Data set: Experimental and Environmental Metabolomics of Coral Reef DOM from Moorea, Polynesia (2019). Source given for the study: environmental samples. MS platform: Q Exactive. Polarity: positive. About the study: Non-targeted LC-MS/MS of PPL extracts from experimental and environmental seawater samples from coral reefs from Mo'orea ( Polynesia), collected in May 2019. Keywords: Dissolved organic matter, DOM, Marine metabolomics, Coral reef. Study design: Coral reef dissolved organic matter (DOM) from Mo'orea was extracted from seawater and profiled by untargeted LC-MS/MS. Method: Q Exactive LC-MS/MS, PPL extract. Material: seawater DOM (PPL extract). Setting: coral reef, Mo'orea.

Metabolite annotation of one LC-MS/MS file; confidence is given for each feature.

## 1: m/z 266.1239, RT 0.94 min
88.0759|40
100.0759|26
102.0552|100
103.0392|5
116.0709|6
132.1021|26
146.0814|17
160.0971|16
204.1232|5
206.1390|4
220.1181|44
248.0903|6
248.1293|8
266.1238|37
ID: Likely formula C10H19NO7 ([M+H]+, ion C10H20NO7+). Class: Carboxylic acids and derivatives.
Peak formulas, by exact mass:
  88.0759: C4H10NO+ (loss of C6H10O6)
  100.0759: C5H10NO+ (loss of C5H10O6)
  102.0552: C4H8NO2+ (loss of C6H12O5)
  103.0392: C4H7O3+ (loss of C6H13NO4)
  116.0709: C5H10NO2+ (loss of C5H10O5)
  132.1021: C6H14NO2+ (loss of C4H6O5)
  146.0814: C6H12NO3+ (loss of C4H8O4)
  160.0971: C7H14NO3+ (loss of C3H6O4)
  204.1232: C9H18NO4+ (loss of CH2O3)
  220.1181: C9H18NO5+ (loss of CH2O2)
  266.1238: precursor

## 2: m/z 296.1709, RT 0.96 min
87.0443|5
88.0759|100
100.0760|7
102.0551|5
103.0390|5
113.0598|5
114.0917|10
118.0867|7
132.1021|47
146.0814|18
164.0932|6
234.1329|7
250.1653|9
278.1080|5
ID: Likely formula C12H25NO7 ([M+H]+, ion C12H26NO7+).
Peak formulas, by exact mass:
  87.0443: C4H7O2+
  88.0759: C4H10NO+
  100.0760: C5H10NO+ (loss of C7H16O6)
  102.0551: C4H8NO2+ (loss of C8H18O5)
  103.0390: C4H7O3+ (loss of C8H19NO4)
  113.0598: C6H9O2+ (loss of C6H17NO5)
  114.0917: C6H12NO+ (loss of C6H14O6)
  118.0867: C5H12NO2+ (loss of C7H14O5)
  132.1021: C6H14NO2+ (loss of C6H12O5)
  146.0814: C6H12NO3+ (loss of C6H14O4)
  234.1329: C10H20NO5+ (loss of C2H6O2)
  250.1653: C11H24NO5+ (loss of CH2O2)

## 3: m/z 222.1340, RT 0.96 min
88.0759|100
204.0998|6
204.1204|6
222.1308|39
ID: Ion formula probably C9H20NO5+.
Peak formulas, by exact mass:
  88.0759: C4H10NO+ (loss of C5H10O4)

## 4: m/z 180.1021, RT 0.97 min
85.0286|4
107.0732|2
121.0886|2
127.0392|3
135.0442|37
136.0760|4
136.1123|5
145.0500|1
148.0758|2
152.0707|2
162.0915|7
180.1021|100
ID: Likely formula C10H13NO2 ([M+H]+, ion C10H14NO2+).
Peak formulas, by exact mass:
  85.0286: C4H5O2+ (loss of C6H9N)
  135.0442: C8H7O2+ (loss of C2H7N)
  136.0760: C8H10NO+ (loss of C2H4O)
  136.1123: C9H14N+ (loss of CO2)
  148.0758: C9H10NO+ (loss of CH4O)
  152.0707: C8H10NO2+ (loss of C2H4)
  162.0915: C10H12NO+ (loss of H2O)
  180.1021: precursor

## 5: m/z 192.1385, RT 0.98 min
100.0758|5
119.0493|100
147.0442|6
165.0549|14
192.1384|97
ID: The ion is C12H18NO+. Class: Benzene and substituted derivatives.
Peak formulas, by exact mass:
  100.0758: C5H10NO+ (loss of C7H8)
  119.0493: C8H7O+ (loss of C4H11N)
  192.1384: precursor

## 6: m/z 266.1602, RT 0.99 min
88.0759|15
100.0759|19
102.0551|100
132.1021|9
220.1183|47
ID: The ion is C11H24NO6+. Class: Carboxylic acids and derivatives.
Peak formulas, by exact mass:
  88.0759: C4H10NO+ (loss of C7H14O5)
  100.0759: C5H10NO+ (loss of C6H14O5)
  102.0551: C4H8NO2+ (loss of C7H16O4)
  132.1021: C6H14NO2+ (loss of C5H10O4)
  220.1183: C9H18NO5+ (loss of C2H6O)

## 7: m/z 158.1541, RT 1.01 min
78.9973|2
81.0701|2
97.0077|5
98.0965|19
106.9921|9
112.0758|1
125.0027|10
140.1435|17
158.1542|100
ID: Likely formula C9H19NO ([M+H]+, ion C9H20NO+).
Peak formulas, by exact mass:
  81.0701: C6H9+ (loss of C3H11NO)
  98.0965: C6H12N+ (loss of C3H8O)
  140.1435: C9H18N+ (loss of H2O)
  158.1542: precursor

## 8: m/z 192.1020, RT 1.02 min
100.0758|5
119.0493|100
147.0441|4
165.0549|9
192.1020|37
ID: The ion is C11H14NO2+.
Peak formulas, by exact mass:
  100.0758: C5H10NO+ (loss of C6H4O)
  119.0493: C8H7O+ (loss of C3H7NO)
  147.0441: C9H7O2+ (loss of C2H7N)
  192.1020: precursor

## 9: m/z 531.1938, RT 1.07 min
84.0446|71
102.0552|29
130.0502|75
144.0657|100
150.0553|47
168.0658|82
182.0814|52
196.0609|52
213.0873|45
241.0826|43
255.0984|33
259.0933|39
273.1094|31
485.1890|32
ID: Likely formula C21H30N4O12 ([M+H]+, ion C21H31N4O12+). Class: Carboxylic acids and derivatives.
Peak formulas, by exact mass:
  84.0446: C4H6NO+
  102.0552: C4H8NO2+
  130.0502: C5H8NO3+
  144.0657: C6H10NO3+
  150.0553: C8H8NO2+
  168.0658: C8H10NO3+
  182.0814: C9H12NO3+
  196.0609: C9H10NO4+
  213.0873: C9H13N2O4+
  241.0826: C10H13N2O5+
  255.0984: C11H15N2O5+
  259.0933: C10H15N2O6+
  273.1094: C11H17N2O6+
  485.1890: C20H29N4O10+ (loss of CH2O2)

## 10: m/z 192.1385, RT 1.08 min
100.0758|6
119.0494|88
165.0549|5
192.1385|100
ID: The ion is C12H18NO+. Class: Benzene and substituted derivatives.
Peak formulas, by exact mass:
  100.0758: C5H10NO+ (loss of C7H8)
  119.0494: C8H7O+ (loss of C4H11N)
  192.1385: precursor

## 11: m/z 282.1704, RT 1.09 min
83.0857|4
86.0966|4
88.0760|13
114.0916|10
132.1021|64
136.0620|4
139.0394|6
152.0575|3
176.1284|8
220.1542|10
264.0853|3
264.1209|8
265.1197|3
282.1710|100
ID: The ion is C15H24NO4+.
Peak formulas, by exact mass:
  83.0857: C6H11+ (loss of C9H13NO4)
  86.0966: C5H12N+ (loss of C10H12O4)
  88.0760: C4H10NO+ (loss of C11H14O3)
  114.0916: C6H12NO+ (loss of C9H12O3)
  132.1021: C6H14NO2+ (loss of C9H10O2)
  139.0394: C7H7O3+ (loss of C8H17NO)
  176.1284: C8H18NO3+ (loss of C7H6O)
  282.1710: precursor

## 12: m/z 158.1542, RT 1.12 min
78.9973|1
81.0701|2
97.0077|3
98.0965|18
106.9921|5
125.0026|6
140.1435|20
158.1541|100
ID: Likely formula C9H19NO ([M+H]+, ion C9H20NO+).
Peak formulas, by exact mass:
  81.0701: C6H9+ (loss of C3H11NO)
  98.0965: C6H12N+ (loss of C3H8O)
  140.1435: C9H18N+ (loss of H2O)
  158.1541: precursor

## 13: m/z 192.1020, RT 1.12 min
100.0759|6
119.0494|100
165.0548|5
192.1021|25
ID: The ion is C11H14NO2+.
Peak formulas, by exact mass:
  100.0759: C5H10NO+ (loss of C6H4O)
  119.0494: C8H7O+ (loss of C3H7NO)
  192.1021: precursor

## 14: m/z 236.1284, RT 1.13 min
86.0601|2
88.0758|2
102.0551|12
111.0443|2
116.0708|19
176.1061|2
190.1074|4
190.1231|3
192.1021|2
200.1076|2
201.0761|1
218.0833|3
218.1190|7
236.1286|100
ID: The ion is C13H18NO3+.
Peak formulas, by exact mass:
  86.0601: C4H8NO+ (loss of C9H10O2)
  88.0758: C4H10NO+ (loss of C9H8O2)
  102.0551: C4H8NO2+ (loss of C9H10O)
  111.0443: C6H7O2+ (loss of C7H11NO)
  116.0708: C5H10NO2+ (loss of C8H8O)
  190.1231: C12H16NO+ (loss of CH2O2)
  192.1021: C11H14NO2+ (loss of C2H4O)
  200.1076: C13H14NO+ (loss of 2 H2O)
  236.1286: precursor

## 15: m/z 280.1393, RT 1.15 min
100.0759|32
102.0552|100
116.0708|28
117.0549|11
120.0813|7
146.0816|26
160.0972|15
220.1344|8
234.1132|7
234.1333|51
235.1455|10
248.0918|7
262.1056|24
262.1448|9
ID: Likely formula C11H21NO7 ([M+H]+, ion C11H22NO7+).
Peak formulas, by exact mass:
  100.0759: C5H10NO+ (loss of C6H12O6)
  102.0552: C4H8NO2+ (loss of C7H14O5)
  116.0708: C5H10NO2+ (loss of C6H12O5)
  117.0549: C5H9O3+ (loss of C6H13NO4)
  120.0813: C8H10N+ (loss of C3H12O7)
  146.0816: C6H12NO3+ (loss of C5H10O4)
  160.0972: C7H14NO3+ (loss of C4H8O4)
  234.1333: C10H20NO5+ (loss of CH2O2)

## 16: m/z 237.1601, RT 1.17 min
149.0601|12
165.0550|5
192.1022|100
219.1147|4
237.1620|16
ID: Likely formula C13H20N2O2 ([M+H]+, ion C13H21N2O2+).
Peak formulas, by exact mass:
  149.0601: C9H9O2+ (loss of C4H12N2)
  192.1022: C11H14NO2+ (loss of C2H7N)
  237.1620: precursor

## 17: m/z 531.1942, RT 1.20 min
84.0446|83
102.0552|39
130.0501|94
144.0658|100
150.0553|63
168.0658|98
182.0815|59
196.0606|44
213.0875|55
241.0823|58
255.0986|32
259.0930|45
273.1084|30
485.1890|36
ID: Likely formula C21H30N4O12 ([M+H]+, ion C21H31N4O12+). Class: Carboxylic acids and derivatives.
Peak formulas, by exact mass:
  84.0446: C4H6NO+
  102.0552: C4H8NO2+
  130.0501: C5H8NO3+
  144.0658: C6H10NO3+
  150.0553: C8H8NO2+
  168.0658: C8H10NO3+
  182.0815: C9H12NO3+
  196.0606: C9H10NO4+
  213.0875: C9H13N2O4+
  241.0823: C10H13N2O5+
  255.0986: C11H15N2O5+
  259.0930: C10H15N2O6+
  273.1084: C11H17N2O6+
  485.1890: C20H29N4O10+ (loss of CH2O2)

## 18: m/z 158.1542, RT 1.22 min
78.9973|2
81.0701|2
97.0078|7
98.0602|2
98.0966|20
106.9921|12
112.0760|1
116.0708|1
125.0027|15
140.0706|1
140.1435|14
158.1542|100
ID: Likely formula C9H19NO ([M+H]+, ion C9H20NO+).
Peak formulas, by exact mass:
  81.0701: C6H9+ (loss of C3H11NO)
  98.0966: C6H12N+ (loss of C3H8O)
  140.1435: C9H18N+ (loss of H2O)
  158.1542: precursor

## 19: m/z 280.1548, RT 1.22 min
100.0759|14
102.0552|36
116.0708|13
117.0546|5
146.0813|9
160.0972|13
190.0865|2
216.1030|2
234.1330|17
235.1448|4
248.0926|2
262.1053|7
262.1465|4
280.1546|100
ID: The ion is C15H22NO4+.
Peak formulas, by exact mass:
  100.0759: C5H10NO+ (loss of C10H12O3)
  102.0552: C4H8NO2+ (loss of C11H14O2)
  116.0708: C5H10NO2+ (loss of C10H12O2)
  117.0546: C5H9O3+ (loss of C10H13NO)
  146.0813: C6H12NO3+ (loss of C9H10O)
  160.0972: C7H14NO3+ (loss of C8H8O)
  190.0865: C11H12NO2+ (loss of C4H10O2)
  216.1030: C13H14NO2+ (loss of C2H8O2)
  280.1546: precursor

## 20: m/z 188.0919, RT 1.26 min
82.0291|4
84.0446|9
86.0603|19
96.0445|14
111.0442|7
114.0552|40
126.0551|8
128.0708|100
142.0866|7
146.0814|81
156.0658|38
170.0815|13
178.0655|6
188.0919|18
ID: The ion is C8H14NO4+. Class: Organooxygen compounds.
Peak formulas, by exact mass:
  82.0291: C4H4NO+ (loss of C4H10O3)
  84.0446: C4H6NO+ (loss of C4H8O3)
  86.0603: C4H8NO+ (loss of C4H6O3)
  96.0445: C5H6NO+ (loss of C3H8O3)
  111.0442: C6H7O2+ (loss of C2H7NO2)
  114.0552: C5H8NO2+ (loss of C3H6O2)
  126.0551: C6H8NO2+ (loss of C2H6O2)
  128.0708: C6H10NO2+ (loss of C2H4O2)
  142.0866: C7H12NO2+ (loss of CH2O2)
  146.0814: C6H12NO3+ (loss of C2H2O)
  156.0658: C7H10NO3+ (loss of CH4O)
  170.0815: C8H12NO3+ (loss of H2O)
  188.0919: precursor

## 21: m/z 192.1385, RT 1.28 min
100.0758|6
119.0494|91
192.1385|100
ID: The ion is C12H18NO+. Class: Benzene and substituted derivatives.
Peak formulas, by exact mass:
  100.0758: C5H10NO+ (loss of C7H8)
  119.0494: C8H7O+ (loss of C4H11N)
  192.1385: precursor

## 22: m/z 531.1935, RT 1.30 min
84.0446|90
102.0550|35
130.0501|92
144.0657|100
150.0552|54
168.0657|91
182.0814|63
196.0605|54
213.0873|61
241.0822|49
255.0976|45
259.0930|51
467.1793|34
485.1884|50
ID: Likely formula C21H30N4O12 ([M+H]+, ion C21H31N4O12+). Class: Carboxylic acids and derivatives.
Peak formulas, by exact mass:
  84.0446: C4H6NO+
  102.0550: C4H8NO2+
  130.0501: C5H8NO3+
  144.0657: C6H10NO3+
  150.0552: C8H8NO2+
  168.0657: C8H10NO3+
  182.0814: C9H12NO3+
  196.0605: C9H10NO4+
  213.0873: C9H13N2O4+
  241.0822: C10H13N2O5+
  255.0976: C11H15N2O5+
  259.0930: C10H15N2O6+
  467.1793: C20H27N4O9+ (loss of CH2O2 + H2O)
  485.1884: C20H29N4O10+ (loss of CH2O2)

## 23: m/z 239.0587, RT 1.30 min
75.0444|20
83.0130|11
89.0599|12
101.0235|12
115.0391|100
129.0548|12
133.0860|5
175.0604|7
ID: Ion formula probably C8H15O6S+.
Peak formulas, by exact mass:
  75.0444: C3H7O2+ (loss of C5H8O4S)
  83.0130: C4H3O2+ (loss of C4H12O4S)
  89.0599: C4H9O2+ (loss of C4H6O4S)
  101.0235: C4H5O3+ (loss of C4H10O3S)
  115.0391: C5H7O3+ (loss of C3H8O3S)
  129.0548: C6H9O3+ (loss of C2H6O3S)
  133.0860: C6H13O3+ (loss of C2H2O3S)
  175.0604: C7H11O5+ (loss of CH4OS)

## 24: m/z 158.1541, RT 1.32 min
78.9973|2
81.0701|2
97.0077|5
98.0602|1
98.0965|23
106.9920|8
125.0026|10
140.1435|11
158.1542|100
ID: Likely formula C9H19NO ([M+H]+, ion C9H20NO+).
Peak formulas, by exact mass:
  81.0701: C6H9+ (loss of C3H11NO)
  98.0965: C6H12N+ (loss of C3H8O)
  140.1435: C9H18N+ (loss of H2O)
  158.1542: precursor

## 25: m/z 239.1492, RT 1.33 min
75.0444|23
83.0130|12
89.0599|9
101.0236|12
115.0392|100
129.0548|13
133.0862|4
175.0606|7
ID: Likely formula C10H22O6 ([M+H]+, ion C10H23O6+). Class: Organooxygen compounds.
Peak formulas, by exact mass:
  75.0444: C3H7O2+ (loss of C7H16O4)
  83.0130: C4H3O2+ (loss of C6H20O4)
  89.0599: C4H9O2+ (loss of C6H14O4)
  101.0236: C4H5O3+ (loss of C6H18O3)
  115.0392: C5H7O3+ (loss of C5H16O3)
  129.0548: C6H9O3+ (loss of C4H14O3)
  133.0862: C6H13O3+ (loss of C4H10O3)

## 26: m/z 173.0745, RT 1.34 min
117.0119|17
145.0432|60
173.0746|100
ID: The ion is C7H13N2OS+.
Peak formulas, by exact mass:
  117.0119: C3H5N2OS+ (loss of C4H8)
  145.0432: C5H9N2OS+ (loss of C2H4)
  173.0746: precursor

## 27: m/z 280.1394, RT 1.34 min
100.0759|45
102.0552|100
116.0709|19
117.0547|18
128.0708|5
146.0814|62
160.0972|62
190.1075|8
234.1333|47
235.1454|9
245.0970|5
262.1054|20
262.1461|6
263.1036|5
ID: Likely formula C11H21NO7 ([M+H]+, ion C11H22NO7+).
Peak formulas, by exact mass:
  100.0759: C5H10NO+ (loss of C6H12O6)
  102.0552: C4H8NO2+ (loss of C7H14O5)
  116.0709: C5H10NO2+ (loss of C6H12O5)
  117.0547: C5H9O3+ (loss of C6H13NO4)
  128.0708: C6H10NO2+ (loss of C5H12O5)
  146.0814: C6H12NO3+ (loss of C5H10O4)
  160.0972: C7H14NO3+ (loss of C4H8O4)
  190.1075: C8H16NO4+ (loss of C3H6O3)
  234.1333: C10H20NO5+ (loss of CH2O2)

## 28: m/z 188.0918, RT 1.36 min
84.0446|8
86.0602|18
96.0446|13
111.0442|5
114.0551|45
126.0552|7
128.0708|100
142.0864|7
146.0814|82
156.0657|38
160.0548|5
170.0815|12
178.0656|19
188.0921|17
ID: The ion is C8H14NO4+. Class: Organooxygen compounds.
Peak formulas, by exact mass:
  84.0446: C4H6NO+ (loss of C4H8O3)
  86.0602: C4H8NO+ (loss of C4H6O3)
  96.0446: C5H6NO+ (loss of C3H8O3)
  111.0442: C6H7O2+ (loss of C2H7NO2)
  114.0551: C5H8NO2+ (loss of C3H6O2)
  126.0552: C6H8NO2+ (loss of C2H6O2)
  128.0708: C6H10NO2+ (loss of C2H4O2)
  142.0864: C7H12NO2+ (loss of CH2O2)
  146.0814: C6H12NO3+ (loss of C2H2O)
  156.0657: C7H10NO3+ (loss of CH4O)
  170.0815: C8H12NO3+ (loss of H2O)
  188.0921: precursor

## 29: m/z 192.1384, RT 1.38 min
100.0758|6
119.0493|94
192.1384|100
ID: The ion is C12H18NO+. Class: Benzene and substituted derivatives.
Peak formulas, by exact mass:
  100.0758: C5H10NO+ (loss of C7H8)
  119.0493: C8H7O+ (loss of C4H11N)
  192.1384: precursor

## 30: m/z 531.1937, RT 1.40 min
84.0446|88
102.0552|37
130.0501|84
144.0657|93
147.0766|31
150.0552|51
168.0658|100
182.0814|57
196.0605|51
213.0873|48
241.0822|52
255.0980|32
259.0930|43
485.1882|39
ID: Likely formula C21H30N4O12 ([M+H]+, ion C21H31N4O12+). Class: Carboxylic acids and derivatives.
Peak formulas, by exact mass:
  84.0446: C4H6NO+
  102.0552: C4H8NO2+
  130.0501: C5H8NO3+
  144.0657: C6H10NO3+
  147.0766: C5H11N2O3+
  150.0552: C8H8NO2+
  168.0658: C8H10NO3+
  182.0814: C9H12NO3+
  196.0605: C9H10NO4+
  213.0873: C9H13N2O4+
  241.0822: C10H13N2O5+
  255.0980: C11H15N2O5+
  259.0930: C10H15N2O6+
  485.1882: C20H29N4O10+ (loss of CH2O2)
